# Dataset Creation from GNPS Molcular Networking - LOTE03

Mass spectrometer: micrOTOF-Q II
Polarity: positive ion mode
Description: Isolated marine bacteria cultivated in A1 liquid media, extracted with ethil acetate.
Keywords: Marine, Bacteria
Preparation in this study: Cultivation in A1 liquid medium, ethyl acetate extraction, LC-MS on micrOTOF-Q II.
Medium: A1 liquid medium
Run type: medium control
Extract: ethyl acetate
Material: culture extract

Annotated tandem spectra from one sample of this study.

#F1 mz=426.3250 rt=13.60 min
105.070 / 5% <C8H9+>
107.086 / 4% <C8H11+>
119.087 / 3%
319.242 / 2%
337.253 / 7% <C24H33O+ (loss of H11NO4)>
355.266 / 100% <C24H35O2+ (loss of H9NO3)>
356.270 / 20%
357.271 / 3%
373.277 / 21% <C24H37O3+ (loss of 2 H2O + NH3)>
374.280 / 4%
Interpretation: The ion is C24H44NO5+.

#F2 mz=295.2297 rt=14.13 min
91.048 / 12%
93.060 / 5%
95.079 / 11%
105.069 / 8%
106.067 / 4%
107.081 / 17%
109.099 / 12%
111.040 / 5%
113.095 / 3%
120.083 / 5%
123.104 / 4%
129.069 / 4%
137.086 / 3%
276.087 / 5%
277.217 / 100% <C18H29O2+ (loss of H2O)>
278.222 / 16%
293.213 / 6%
295.230 / 20% <C18H31O3+ precursor>
Interpretation: The ion is C18H31O3+.

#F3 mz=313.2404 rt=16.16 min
91.052 / 9%
95.078 / 3%
97.066 / 3%
99.077 / 4%
105.069 / 5% <C8H9+>
107.098 / 2%
108.083 / 3%
109.097 / 13%
127.116 / 4%
135.119 / 2%
141.132 / 6%
259.211 / 4%
277.216 / 78% <C18H29O2+ (loss of 2 H2O)>
278.224 / 16% <C18H30O2+•>
293.209 / 5%
295.226 / 100% <C18H31O3+ (loss of H2O)>
296.232 / 27%
297.241 / 2%
Interpretation: The ion is C18H33O4+. Another ion of the same compound would help confirm this.

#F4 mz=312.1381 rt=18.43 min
140.055 / 7%
167.068 / 5%
266.130 / 100% <C16H16N3O+ (loss of CH2O2)>
267.134 / 17%
295.062 / 9%
312.135 / 38% <C17H18N3O3+ precursor>
Interpretation: Ion C17H18N3O3+, likely [M+H]+ of C17H17N3O3; structure open.
Candidates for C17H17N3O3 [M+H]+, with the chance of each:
- CC(C)C(NC(=O)c1cc2c(cn1)[nH]c1ccccc12)C(=O)O (0.46)
- none of these (0.54)

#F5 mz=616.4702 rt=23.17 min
133.087 / 4%
273.241 / 5%
283.176 / 3%
291.245 / 6% <C18H31N2O+>
309.194 / 5%
327.198 / 3%
353.215 / 5%
371.232 / 6% <C20H32N2NaO3+>
397.240 / 3%
415.257 / 7% <C22H36N2NaO4+>
459.286 / 53% <C24H40N2NaO5+>
460.291 / 15%
461.287 / 3%
511.385 / 2%
599.443 / 74% <C34H60N2NaO5+ (loss of NH3)>
600.444 / 28%
601.446 / 6%
616.471 / 100% <C34H63N3NaO5+ precursor>
Interpretation: Formula C34H63N3O5 ([M+Na]+), rings plus double bonds: 5. No structure assigned.
